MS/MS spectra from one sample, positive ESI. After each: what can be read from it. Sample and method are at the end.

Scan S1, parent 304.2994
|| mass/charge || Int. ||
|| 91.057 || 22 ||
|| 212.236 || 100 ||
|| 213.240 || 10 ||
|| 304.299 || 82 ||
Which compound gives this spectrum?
[M]+ of C21H38N: Benzododecinium, CCCCCCCCCCCC[N+](C)(C)Cc1ccccc1, or an isomer much like it. Class: Benzene and substituted derivatives. Confidence 0.97. Observed at 7.6 min.
Peaks:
- 212.236 C14H30N+ (loss of C7H8)
- 304.299 C21H38N+ (precursor)
Ranked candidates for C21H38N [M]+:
- Benzododecinium, CCCCCCCCCCCC[N+](C)(C)Cc1ccccc1, p=97%
- other, p=3%

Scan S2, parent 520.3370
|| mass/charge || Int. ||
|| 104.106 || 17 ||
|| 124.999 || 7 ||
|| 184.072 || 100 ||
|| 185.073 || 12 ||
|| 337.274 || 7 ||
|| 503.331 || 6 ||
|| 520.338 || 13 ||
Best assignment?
Level 3: LPC 18:2 | C26H50NO7P | [M+H]+. Double-bond position and branching are not determined. Observed at 7.6 min.
Peaks:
- 104.106 C5H14NO+
- 124.999 C2H6O4P+
- 184.072 C5H15NO4P+
- 337.274 C21H37O3+ (loss of C5H14NO4P)
- 520.338 C26H51NO7P+ (precursor)

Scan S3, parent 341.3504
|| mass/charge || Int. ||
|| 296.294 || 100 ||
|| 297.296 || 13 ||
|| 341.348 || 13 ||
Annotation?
The ion is C21H45N2O+. Class: Fatty Acyls. Confidence 0.99. Observed at 7.9 min.
Peaks:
- 296.294 C19H38NO+ (loss of C2H7N)
Ranked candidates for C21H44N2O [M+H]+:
- N-[3-(dimethylamino)propyl]hexadecanamide, CCCCCCCCCCCCCCCC(=O)NCCCN(C)C, p=13%
- N-[2-(dimethylamino)ethyl]heptadecanamide, CCCCCCCCCCCCCCCCC(=O)NCCN(C)C, p=8%
- N-[2-(dimethylamino)ethyl]-N-methylhexadecanamide, CCCCCCCCCCCCCCCC(=O)N(C)CCN(C)C, p=4%
- other, p=75%

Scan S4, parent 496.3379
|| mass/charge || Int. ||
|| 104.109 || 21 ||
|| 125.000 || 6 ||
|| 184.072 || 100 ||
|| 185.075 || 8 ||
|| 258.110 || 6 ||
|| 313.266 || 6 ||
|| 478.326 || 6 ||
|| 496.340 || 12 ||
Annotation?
Lipid LPC 16:0 (C24H50NO7P, [M+H]+), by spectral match. The spectrum gives chain length, not branching or attachment site. Belongs to lysophosphatidylcholine. Observed at 7.9 min.
Peaks:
- 104.109 C5H14NO+
- 125.000 C2H6O4P+
- 184.072 C5H15NO4P+
- 478.326 C24H49NO6P+ (loss of H2O)
- 496.340 C24H51NO7P+ (precursor)

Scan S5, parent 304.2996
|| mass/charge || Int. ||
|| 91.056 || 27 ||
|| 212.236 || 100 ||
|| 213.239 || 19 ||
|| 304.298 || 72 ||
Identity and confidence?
[M]+ of C21H38N: Benzododecinium, CCCCCCCCCCCC[N+](C)(C)Cc1ccccc1, or an isomer much like it. Confidence 0.97. Observed at 7.7 min.
Peaks:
- 212.236 C14H30N+ (loss of C7H8)
- 304.298 C21H38N+ (precursor)
Ranked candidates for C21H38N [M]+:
- Benzododecinium, CCCCCCCCCCCC[N+](C)(C)Cc1ccccc1, p=97%
- other, p=3%

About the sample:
Study organism: Homo sapiens
Acquired on: maXis
Health: no asthma
Material: child mattress dust
Study: Mattress Dust
Tags: asthma
